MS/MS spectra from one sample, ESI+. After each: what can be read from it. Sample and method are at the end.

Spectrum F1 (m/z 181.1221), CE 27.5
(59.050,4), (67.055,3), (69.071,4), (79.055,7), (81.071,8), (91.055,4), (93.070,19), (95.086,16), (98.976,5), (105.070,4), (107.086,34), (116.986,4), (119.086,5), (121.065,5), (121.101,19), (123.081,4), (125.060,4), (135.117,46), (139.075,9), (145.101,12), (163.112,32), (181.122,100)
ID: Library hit: Dihydroactinidiolide; C11H16O2; [M+H]+; C1(=O)C=C2C(C)(C)CCCC2(C)O1. Belongs to Organoheterocyclic compounds / Benzofurans.
Fragment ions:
  59.050 C3H7O+
  67.055 C5H7+
  69.071 C5H9+
  79.055 C6H7+
  81.071 C6H9+
  91.055 C7H7+ (C4H10O2 lost)
  93.070 C7H9+ (C4H8O2 lost)
  95.086 C7H11+ (C4H6O2 lost)
  105.070 C8H9+ (C3H8O2 lost)
  107.086 C8H11+ (C3H6O2 lost)
  119.086 C9H11+ (C2H6O2 lost)
  121.065 C8H9O+ (C3H8O lost)
  121.101 C9H13+ (C2H4O2 lost)
  123.081 C8H11O+ (C3H6O lost)
  125.060 C7H9O2+ (C4H8 lost)
  135.117 C10H15+ (CH2O2 lost)
  139.075 C8H11O2+ (C3H6 lost)
  145.101 C11H13+ (2 H2O lost)
  163.112 C11H15O+ (H2O lost)
  181.122 precursor

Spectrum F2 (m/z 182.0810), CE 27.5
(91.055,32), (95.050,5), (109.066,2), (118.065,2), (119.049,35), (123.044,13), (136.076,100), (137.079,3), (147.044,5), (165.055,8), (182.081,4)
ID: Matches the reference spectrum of Tyrosine. Formula C9H11NO3, ion [M+H]+, structure NC(Cc1ccc(O)cc1)C(=O)O. Alternative with the same formula: 3-Hydroxyphenylalanine (NC(Cc1cccc(O)c1)C(=O)O). Class: Organic acids and derivatives / Carboxylic acids and derivatives.
Fragment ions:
  91.055 C7H7+ (C2H5NO3 lost)
  95.050 C6H7O+ (C3H5NO2 lost)
  109.066 C7H9O+ (C2H3NO2 lost)
  118.065 C8H8N+ (CH2O2 + H2O lost)
  119.049 C8H7O+ (CH5NO2 lost)
  123.044 C7H7O2+ (C2H5NO lost)
  136.076 C8H10NO+ (CH2O2 lost)
  147.044 C9H7O2+ (H2O + NH3 lost)
  165.055 C9H9O3+ (NH3 lost)
  182.081 precursor

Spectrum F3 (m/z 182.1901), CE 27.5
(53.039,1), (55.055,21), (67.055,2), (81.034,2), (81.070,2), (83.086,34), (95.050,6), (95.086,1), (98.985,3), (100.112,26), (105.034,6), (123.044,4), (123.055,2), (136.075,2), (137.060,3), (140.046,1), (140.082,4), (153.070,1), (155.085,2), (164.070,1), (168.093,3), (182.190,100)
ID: The ion is C12H24N+. Likely class: Organonitrogen compounds.
Fragment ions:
  55.055 C4H7+
  67.055 C5H7+
  81.070 C6H9+
  83.086 C6H11+ (C6H13N lost)
  100.112 C6H14N+ (C6H10 lost)
  182.190 precursor

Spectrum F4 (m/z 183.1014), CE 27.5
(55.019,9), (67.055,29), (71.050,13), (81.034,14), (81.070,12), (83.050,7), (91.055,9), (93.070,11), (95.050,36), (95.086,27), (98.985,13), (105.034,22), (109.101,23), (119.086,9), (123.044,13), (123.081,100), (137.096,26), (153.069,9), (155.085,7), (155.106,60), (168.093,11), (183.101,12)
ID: The ion is C10H15O3+.
Fragment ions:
  55.019 C3H3O+
  67.055 C5H7+
  71.050 C4H7O+
  81.034 C5H5O+
  81.070 C6H9+
  83.050 C5H7O+
  91.055 C7H7+ (C3H8O3 lost)
  93.070 C7H9+ (C3H6O3 lost)
  95.050 C6H7O+ (C4H8O2 lost)
  95.086 C7H11+ (C3H4O3 lost)
  105.034 C7H5O+ (C3H10O2 lost)
  109.101 C8H13+ (C2H2O3 lost)
  119.086 C9H11+ (CH2O2 + H2O lost)
  123.044 C7H7O2+ (C3H8O lost)
  123.081 C8H11O+ (C2H4O2 lost)
  137.096 C9H13O+ (CH2O2 lost)
  155.106 C9H15O2+ (CO lost)
  183.101 precursor

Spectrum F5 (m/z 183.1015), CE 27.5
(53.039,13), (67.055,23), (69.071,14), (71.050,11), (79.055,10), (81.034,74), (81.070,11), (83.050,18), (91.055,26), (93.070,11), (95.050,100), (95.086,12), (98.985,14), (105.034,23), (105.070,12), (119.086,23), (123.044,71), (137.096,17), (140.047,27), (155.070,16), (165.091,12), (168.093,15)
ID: Ion C10H15O3+, likely [M+H]+ of C10H14O3; structure open.
Fragment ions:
  53.039 C4H5+
  67.055 C5H7+
  69.071 C5H9+
  71.050 C4H7O+
  79.055 C6H7+
  81.034 C5H5O+
  81.070 C6H9+
  83.050 C5H7O+
  91.055 C7H7+ (C3H8O3 lost)
  93.070 C7H9+ (C3H6O3 lost)
  95.050 C6H7O+ (C4H8O2 lost)
  95.086 C7H11+ (C3H4O3 lost)
  105.034 C7H5O+ (C3H10O2 lost)
  105.070 C8H9+ (C2H6O3 lost)
  119.086 C9H11+ (CH2O2 + H2O lost)
  123.044 C7H7O2+ (C3H8O lost)
  137.096 C9H13O+ (CH2O2 lost)
  140.047 C7H8O3+•
  155.070 C8H11O3+ (C2H4 lost)
  165.091 C10H13O2+ (H2O lost)

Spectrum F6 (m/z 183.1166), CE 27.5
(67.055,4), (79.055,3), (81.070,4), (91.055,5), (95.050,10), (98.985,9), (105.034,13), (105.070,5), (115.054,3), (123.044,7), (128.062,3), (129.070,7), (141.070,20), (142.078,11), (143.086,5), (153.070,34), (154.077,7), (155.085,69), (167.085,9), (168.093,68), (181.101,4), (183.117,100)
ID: The ion is C14H15+.
Fragment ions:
  67.055 C5H7+
  79.055 C6H7+
  81.070 C6H9+
  91.055 C7H7+ (C7H8 lost)
  105.070 C8H9+ (C6H6 lost)
  115.054 C9H7+ (C5H8 lost)
  129.070 C10H9+ (C4H6 lost)
  141.070 C11H9+ (C3H6 lost)
  142.078 C11H10+•
  143.086 C11H11+ (C3H4 lost)
  153.070 C12H9+ (C2H6 lost)
  154.077 C12H10+•
  155.085 C12H11+ (C2H4 lost)
  167.085 C13H11+ (CH4 lost)
  168.093 C13H12+•
  183.117 precursor

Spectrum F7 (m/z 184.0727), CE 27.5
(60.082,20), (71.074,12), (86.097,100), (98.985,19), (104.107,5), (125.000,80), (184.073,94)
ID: [M]+, C5H15NO4P, C[N+](C)(C)CCOP(=O)(O)O, Phosphocholine [level 2]. (Organic nitrogen compounds > Organonitrogen compounds).
Fragment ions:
  60.082 C3H10N+ protonated trimethylamine
  86.097 C5H12N+ (H3PO4 lost)
  98.985 H4O4P+ (C5H11N lost)
  104.107 C5H14NO+ choline
  125.000 C2H6O4P+ (C3H9N lost)
  184.073 precursor

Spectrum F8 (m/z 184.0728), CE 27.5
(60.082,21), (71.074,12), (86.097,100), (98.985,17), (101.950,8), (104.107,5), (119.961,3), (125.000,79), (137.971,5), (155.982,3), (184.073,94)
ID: [M]+, C5H15NO4P, C[N+](C)(C)CCOP(=O)(O)O, Phosphocholine [level 2]. (Organonitrogen compounds).
Fragment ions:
  60.082 C3H10N+ protonated trimethylamine
  86.097 C5H12N+ (H3PO4 lost)
  98.985 H4O4P+ (C5H11N lost)
  104.107 C5H14NO+ choline
  125.000 C2H6O4P+ (C3H9N lost)
  184.073 precursor

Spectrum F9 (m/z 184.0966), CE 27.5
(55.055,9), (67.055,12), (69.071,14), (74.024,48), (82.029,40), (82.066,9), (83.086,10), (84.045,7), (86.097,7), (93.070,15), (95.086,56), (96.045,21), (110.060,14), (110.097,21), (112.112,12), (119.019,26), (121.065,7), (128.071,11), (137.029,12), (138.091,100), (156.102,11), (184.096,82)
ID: The ion is C9H14NO3+.
Fragment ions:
  55.055 C4H7+
  67.055 C5H7+
  69.071 C5H9+
  74.024 C2H4NO2+
  82.029 C4H4NO+
  82.066 C5H8N+
  83.086 C6H11+
  84.045 C4H6NO+
  86.097 C5H12N+ (C4H2O3 lost)
  93.070 C7H9+ (C2H5NO3 lost)
  95.086 C7H11+ (C2H3NO3 lost)
  96.045 C5H6NO+ (C4H8O2 lost)
  110.060 C6H8NO+ (C3H6O2 lost)
  110.097 C7H12N+ (C2H2O3 lost)
  112.112 C7H14N+ (C2O3 lost)
  121.065 C8H9O+ (CH5NO2 lost)
  128.071 C6H10NO2+ (C3H4O lost)
  138.091 C8H12NO+ (CH2O2 lost)
  156.102 C8H14NO2+ (CO lost)
  184.096 precursor

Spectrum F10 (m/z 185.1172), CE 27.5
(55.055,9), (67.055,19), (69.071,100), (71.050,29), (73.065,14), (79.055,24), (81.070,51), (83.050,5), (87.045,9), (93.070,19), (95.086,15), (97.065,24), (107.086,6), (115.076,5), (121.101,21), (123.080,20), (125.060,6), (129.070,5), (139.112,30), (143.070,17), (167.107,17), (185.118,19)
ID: The ion is C10H17O3+.
Fragment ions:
  55.055 C4H7+
  67.055 C5H7+
  69.071 C5H9+
  71.050 C4H7O+
  73.065 C4H9O+
  79.055 C6H7+
  81.070 C6H9+
  83.050 C5H7O+
  87.045 C4H7O2+ (C6H10O lost)
  93.070 C7H9+ (C3H8O3 lost)
  95.086 C7H11+ (C3H6O3 lost)
  97.065 C6H9O+ (C4H8O2 lost)
  107.086 C8H11+ (C2H6O3 lost)
  115.076 C6H11O2+ (C4H6O lost)
  121.101 C9H13+ (CH2O2 + H2O lost)
  123.080 C8H11O+ (C2H6O2 lost)
  125.060 C7H9O2+ (C3H8O lost)
  139.112 C9H15O+ (CH2O2 lost)
  143.070 C7H11O3+ (C3H6 lost)
  167.107 C10H15O2+ (H2O lost)
  185.118 precursor

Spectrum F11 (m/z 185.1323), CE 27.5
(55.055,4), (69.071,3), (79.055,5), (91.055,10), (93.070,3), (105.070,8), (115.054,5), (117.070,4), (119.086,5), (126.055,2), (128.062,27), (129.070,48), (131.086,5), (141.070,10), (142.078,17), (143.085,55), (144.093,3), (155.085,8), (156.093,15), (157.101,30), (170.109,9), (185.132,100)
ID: The ion is C14H17+.
Fragment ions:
  55.055 C4H7+
  69.071 C5H9+
  79.055 C6H7+
  91.055 C7H7+ (C7H10 lost)
  93.070 C7H9+ (C7H8 lost)
  105.070 C8H9+ (C6H8 lost)
  115.054 C9H7+ (C5H10 lost)
  117.070 C9H9+ (C5H8 lost)
  119.086 C9H11+ (C5H6 lost)
  128.062 C10H8+•
  129.070 C10H9+ (C4H8 lost)
  131.086 C10H11+ (C4H6 lost)
  141.070 C11H9+ (C3H8 lost)
  142.078 C11H10+•
  143.085 C11H11+ (C3H6 lost)
  155.085 C12H11+ (C2H6 lost)
  156.093 C12H12+•
  157.101 C12H13+ (C2H4 lost)
  170.109 C13H14+•
  185.132 precursor

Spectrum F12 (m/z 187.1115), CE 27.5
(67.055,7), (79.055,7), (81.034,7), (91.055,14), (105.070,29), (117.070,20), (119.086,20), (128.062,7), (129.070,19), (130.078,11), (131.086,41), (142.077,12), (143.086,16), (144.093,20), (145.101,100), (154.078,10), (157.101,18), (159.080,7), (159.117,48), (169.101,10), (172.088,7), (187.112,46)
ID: The ion is C13H15O+.
Fragment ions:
  67.055 C5H7+
  79.055 C6H7+
  81.034 C5H5O+
  91.055 C7H7+ (C6H8O lost)
  105.070 C8H9+ (C5H6O lost)
  117.070 C9H9+ (C4H6O lost)
  119.086 C9H11+ (C4H4O lost)
  129.070 C10H9+ (C3H6O lost)
  130.078 C10H10+•
  131.086 C10H11+ (C3H4O lost)
  142.077 C11H10+•
  143.086 C11H11+ (C2H4O lost)
  144.093 C11H12+•
  145.101 C11H13+ (C2H2O lost)
  154.078 C12H10+•
  157.101 C12H13+ (CH2O lost)
  159.080 C11H11O+ (C2H4 lost)
  159.117 C12H15+ (CO lost)
  169.101 C13H13+ (H2O lost)
  187.112 precursor

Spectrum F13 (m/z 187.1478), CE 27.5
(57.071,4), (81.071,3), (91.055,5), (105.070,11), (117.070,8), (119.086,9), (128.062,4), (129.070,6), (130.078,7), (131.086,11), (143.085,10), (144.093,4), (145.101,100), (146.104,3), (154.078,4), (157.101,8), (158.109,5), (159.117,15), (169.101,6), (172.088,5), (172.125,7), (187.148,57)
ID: The ion is C14H19+.
Fragment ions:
  91.055 C7H7+ (C7H12 lost)
  105.070 C8H9+ (C6H10 lost)
  117.070 C9H9+ (C5H10 lost)
  119.086 C9H11+ (C5H8 lost)
  129.070 C10H9+ (C4H10 lost)
  131.086 C10H11+ (C4H8 lost)
  143.085 C11H11+ (C3H8 lost)
  145.101 C11H13+ (C3H6 lost)
  157.101 C12H13+ (C2H6 lost)
  159.117 C12H15+ (C2H4 lost)
  187.148 precursor

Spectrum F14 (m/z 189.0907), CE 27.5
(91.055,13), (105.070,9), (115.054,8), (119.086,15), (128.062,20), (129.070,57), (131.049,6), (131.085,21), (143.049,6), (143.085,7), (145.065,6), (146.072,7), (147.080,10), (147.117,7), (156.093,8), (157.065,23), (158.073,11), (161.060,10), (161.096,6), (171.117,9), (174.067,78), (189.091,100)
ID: The ion is C12H13O2+.
Fragment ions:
  91.055 C7H7+ (C5H6O2 lost)
  105.070 C8H9+ (C4H4O2 lost)
  115.054 C9H7+ (C3H6O2 lost)
  119.086 C9H11+ (C3H2O2 lost)
  128.062 C10H8+•
  129.070 C10H9+ (C2H4O2 lost)
  131.049 C9H7O+ (C3H6O lost)
  131.085 C10H11+ (C2H2O2 lost)
  143.049 C10H7O+ (C2H6O lost)
  143.085 C11H11+ (CH2O2 lost)
  145.065 C10H9O+ (C2H4O lost)
  147.080 C10H11O+ (C2H2O lost)
  157.065 C11H9O+ (CH4O lost)
  158.073 C11H10O+•
  161.060 C10H9O2+ (C2H4 lost)
  161.096 C11H13O+ (CO lost)
  174.067 C11H10O2+•
  189.091 precursor

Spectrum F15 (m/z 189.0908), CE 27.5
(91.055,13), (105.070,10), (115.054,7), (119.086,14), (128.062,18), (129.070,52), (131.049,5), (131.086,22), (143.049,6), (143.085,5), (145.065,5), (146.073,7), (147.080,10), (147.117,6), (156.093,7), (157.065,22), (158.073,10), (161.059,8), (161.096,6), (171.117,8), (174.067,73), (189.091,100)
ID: The ion is C12H13O2+.
Fragment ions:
  91.055 C7H7+ (C5H6O2 lost)
  105.070 C8H9+ (C4H4O2 lost)
  115.054 C9H7+ (C3H6O2 lost)
  119.086 C9H11+ (C3H2O2 lost)
  128.062 C10H8+•
  129.070 C10H9+ (C2H4O2 lost)
  131.049 C9H7O+ (C3H6O lost)
  131.086 C10H11+ (C2H2O2 lost)
  143.049 C10H7O+ (C2H6O lost)
  143.085 C11H11+ (CH2O2 lost)
  145.065 C10H9O+ (C2H4O lost)
  147.080 C10H11O+ (C2H2O lost)
  157.065 C11H9O+ (CH4O lost)
  158.073 C11H10O+•
  161.059 C10H9O2+ (C2H4 lost)
  161.096 C11H13O+ (CO lost)
  174.067 C11H10O2+•
  189.091 precursor

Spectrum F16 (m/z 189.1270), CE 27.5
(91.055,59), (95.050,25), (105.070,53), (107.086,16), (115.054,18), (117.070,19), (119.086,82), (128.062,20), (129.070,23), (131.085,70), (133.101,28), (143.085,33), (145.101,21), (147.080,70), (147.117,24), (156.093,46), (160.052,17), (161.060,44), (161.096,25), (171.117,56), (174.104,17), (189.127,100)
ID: The ion is C13H17O+.
Ranked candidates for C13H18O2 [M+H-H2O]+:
  CC(=O)C=C=C1C(C)=CC(O)CC1(C)C 0.07
  C=C1C=CCC(C)(C)C1(O)C=CC(C)=O 0.05
  not listed 0.88
Fragment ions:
  91.055 C7H7+ (C6H10O lost)
  95.050 C6H7O+ (C7H10 lost)
  105.070 C8H9+ (C5H8O lost)
  107.086 C8H11+ (C5H6O lost)
  115.054 C9H7+ (C4H10O lost)
  117.070 C9H9+ (C4H8O lost)
  119.086 C9H11+ (C4H6O lost)
  128.062 C10H8+•
  129.070 C10H9+ (C3H8O lost)
  131.085 C10H11+ (C3H6O lost)
  133.101 C10H13+ (C3H4O lost)
  143.085 C11H11+ (C2H6O lost)
  145.101 C11H13+ (C2H4O lost)
  147.080 C10H11O+ (C3H6 lost)
  147.117 C11H15+ (C2H2O lost)
  156.093 C12H12+•
  161.096 C11H13O+ (C2H4 lost)
  171.117 C13H15+ (H2O lost)
  174.104 C12H14O+•
  189.127 precursor

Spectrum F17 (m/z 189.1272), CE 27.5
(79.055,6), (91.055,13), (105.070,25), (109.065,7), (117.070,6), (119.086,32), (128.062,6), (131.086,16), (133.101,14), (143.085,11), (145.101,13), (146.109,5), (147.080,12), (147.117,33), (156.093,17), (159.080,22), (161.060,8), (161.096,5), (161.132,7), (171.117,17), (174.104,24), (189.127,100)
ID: The ion is C13H17O+.
Fragment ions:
  79.055 C6H7+
  91.055 C7H7+ (C6H10O lost)
  105.070 C8H9+ (C5H8O lost)
  109.065 C7H9O+ (C6H8 lost)
  117.070 C9H9+ (C4H8O lost)
  119.086 C9H11+ (C4H6O lost)
  128.062 C10H8+•
  131.086 C10H11+ (C3H6O lost)
  133.101 C10H13+ (C3H4O lost)
  143.085 C11H11+ (C2H6O lost)
  145.101 C11H13+ (C2H4O lost)
  146.109 C11H14+•
  147.080 C10H11O+ (C3H6 lost)
  147.117 C11H15+ (C2H2O lost)
  156.093 C12H12+•
  159.080 C11H11O+ (C2H6 lost)
  161.096 C11H13O+ (C2H4 lost)
  161.132 C12H17+ (CO lost)
  171.117 C13H15+ (H2O lost)
  174.104 C12H14O+•
  189.127 precursor

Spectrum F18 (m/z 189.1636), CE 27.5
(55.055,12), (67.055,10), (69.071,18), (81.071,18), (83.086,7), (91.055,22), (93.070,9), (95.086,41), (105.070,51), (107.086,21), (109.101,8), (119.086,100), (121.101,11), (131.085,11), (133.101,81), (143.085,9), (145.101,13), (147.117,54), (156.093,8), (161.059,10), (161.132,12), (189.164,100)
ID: The ion is C14H21+.
Fragment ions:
  55.055 C4H7+
  67.055 C5H7+
  69.071 C5H9+
  81.071 C6H9+
  83.086 C6H11+
  91.055 C7H7+ (C7H14 lost)
  93.070 C7H9+ (C7H12 lost)
  95.086 C7H11+ (C7H10 lost)
  105.070 C8H9+ (C6H12 lost)
  107.086 C8H11+ (C6H10 lost)
  109.101 C8H13+ (C6H8 lost)
  119.086 C9H11+ (C5H10 lost)
  121.101 C9H13+ (C5H8 lost)
  131.085 C10H11+ (C4H10 lost)
  133.101 C10H13+ (C4H8 lost)
  145.101 C11H13+ (C3H8 lost)
  147.117 C11H15+ (C3H6 lost)
  161.132 C12H17+ (C2H4 lost)
  189.164 precursor

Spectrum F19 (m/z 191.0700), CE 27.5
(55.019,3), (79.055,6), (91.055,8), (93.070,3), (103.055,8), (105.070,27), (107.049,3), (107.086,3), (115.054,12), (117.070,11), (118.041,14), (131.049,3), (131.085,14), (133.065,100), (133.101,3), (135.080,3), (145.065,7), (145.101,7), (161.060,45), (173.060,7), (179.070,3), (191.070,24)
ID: The ion is C11H11O3+.
Fragment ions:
  79.055 C6H7+
  91.055 C7H7+
  103.055 C8H7+ (C3H4O3 lost)
  105.070 C8H9+ (C3H2O3 lost)
  115.054 C9H7+ (C2H4O3 lost)
  117.070 C9H9+ (C2H2O3 lost)
  118.041 C8H6O+•
  133.065 C9H9O+ (C2H2O2 lost)
  145.065 C10H9O+ (CH2O2 lost)
  161.060 C10H9O2+ (CH2O lost)
  173.060 C11H9O2+ (H2O lost)
  191.070 precursor

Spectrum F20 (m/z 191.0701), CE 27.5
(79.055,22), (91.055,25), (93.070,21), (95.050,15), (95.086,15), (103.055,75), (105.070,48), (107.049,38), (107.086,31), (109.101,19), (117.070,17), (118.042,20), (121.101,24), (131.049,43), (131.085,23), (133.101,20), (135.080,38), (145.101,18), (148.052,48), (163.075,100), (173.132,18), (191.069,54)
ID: The ion is C11H11O3+.
Fragment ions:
  79.055 C6H7+
  91.055 C7H7+
  93.070 C7H9+ (C4H2O3 lost)
  95.050 C6H7O+ (C5H4O2 lost)
  103.055 C8H7+ (C3H4O3 lost)
  105.070 C8H9+ (C3H2O3 lost)
  107.049 C7H7O+ (C4H4O2 lost)
  107.086 C8H11+ (C3O3 lost)
  117.070 C9H9+ (C2H2O3 lost)
  118.042 C8H6O+•
  131.049 C9H7O+ (C2H4O2 lost)
  135.080 C9H11O+ (C2O2 lost)
  148.052 C9H8O2+•
  163.075 C10H11O2+ (CO lost)
  191.069 precursor

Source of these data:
Source given for the study: Oenanthe javanica
MS platform: Q Exactive
Data set: Reference metabolome of Oenanthe javanica, several tissues, redundant spectra removed
